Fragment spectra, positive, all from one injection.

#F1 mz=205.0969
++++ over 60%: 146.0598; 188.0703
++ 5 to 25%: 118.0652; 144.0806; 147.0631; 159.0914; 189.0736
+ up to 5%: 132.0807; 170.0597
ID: Neutral formula C11H12N2O2 ([M+H]+); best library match Tryptophan, SMILES NC(Cc1c[nH]c2ccccc12)C(=O)O. The spectrum does not separate it from O=C(O)CNCc1c[nH]c2ccccc12. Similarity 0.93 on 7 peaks. tR 59 s.
Peak assignments: m/z 118.0652 C8H8N+; m/z 132.0807 C9H10N+; m/z 144.0806 C10H10N+; m/z 146.0598 C9H8NO+; m/z 159.0914 C10H11N2+; m/z 170.0597 C11H8NO+; m/z 188.0703 C11H10NO2+

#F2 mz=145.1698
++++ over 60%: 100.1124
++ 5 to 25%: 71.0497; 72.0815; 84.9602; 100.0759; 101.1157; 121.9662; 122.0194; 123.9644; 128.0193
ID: Ion C8H21N2+, likely [M+H]+ of C8H20N2; structure open. tR 141 s.
Peak assignments: m/z 72.0815 C4H10N+; m/z 100.1124 C6H14N+
Possible structures for C8H20N2 [M+H]+ (probability): N,N'-diethylbutane-1,4-diamine, CCNCCCCNCC, p=27%; not listed, p=73%

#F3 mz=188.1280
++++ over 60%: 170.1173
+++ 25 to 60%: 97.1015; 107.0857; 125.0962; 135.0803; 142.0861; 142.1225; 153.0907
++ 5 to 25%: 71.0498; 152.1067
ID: Composition C9H18NO3+; not identified further. tR 150 s.
Peak assignments: m/z 71.0498 C4H7O+; m/z 97.1015 C7H13+; m/z 107.0857 C8H11+; m/z 125.0962 C8H13O+; m/z 135.0803 C9H11O+; m/z 142.0861 C7H12NO2+; m/z 142.1225 C8H16NO+; m/z 152.1067 C9H14NO+; m/z 153.0907 C9H13O2+; m/z 170.1173 C9H16NO2+

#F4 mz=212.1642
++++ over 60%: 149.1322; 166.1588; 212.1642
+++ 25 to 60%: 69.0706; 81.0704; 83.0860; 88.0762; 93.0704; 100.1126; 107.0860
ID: Composition C12H22NO2+; not identified further. tR 212 s.
Peak assignments: m/z 69.0706 C5H9+; m/z 81.0704 C6H9+; m/z 83.0860 C6H11+; m/z 88.0762 C4H10NO+; m/z 93.0704 C7H9+; m/z 100.1126 C6H14N+; m/z 107.0860 C8H11+; m/z 149.1322 C11H17+; m/z 166.1588 C11H20N+; m/z 212.1642 C12H22NO2+ (precursor)

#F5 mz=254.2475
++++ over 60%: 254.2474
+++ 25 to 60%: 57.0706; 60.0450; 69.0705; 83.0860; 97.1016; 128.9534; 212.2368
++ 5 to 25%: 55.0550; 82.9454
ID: Composition C16H32NO+; not identified further. tR 300 s.
Peak assignments: m/z 55.0550 C4H7+; m/z 57.0706 C4H9+; m/z 60.0450 C2H6NO+; m/z 69.0705 C5H9+; m/z 83.0860 C6H11+; m/z 97.1016 C7H13+; m/z 212.2368 C14H30N+; m/z 254.2474 C16H32NO+ (precursor)
Possible structures (probability): N-[(Z)-tetradec-9-enyl]acetamide, CCCCC=CCCCCCCCCNC(C)=O as [M+H]+, p=12%; N-(3-hydroxytetradecan-2-yl)acetamide, CCCCCCCCCCCC(O)C(C)NC(C)=O as [M+H-H2O]+, p=7%; not listed, p=81%

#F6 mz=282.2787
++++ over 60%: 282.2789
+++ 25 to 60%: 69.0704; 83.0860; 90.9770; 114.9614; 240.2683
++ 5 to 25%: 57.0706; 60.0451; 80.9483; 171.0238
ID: Composition C18H36NO+; not identified further. tR 339 s.
Peak assignments: m/z 57.0706 C4H9+; m/z 60.0451 C2H6NO+; m/z 69.0704 C5H9+; m/z 83.0860 C6H11+; m/z 240.2683 C16H34N+; m/z 282.2789 C18H36NO+ (precursor)

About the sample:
Source: Homo sapiens
Mass spectrometer: Q Exactive
Sample: material: blood plasma
Title: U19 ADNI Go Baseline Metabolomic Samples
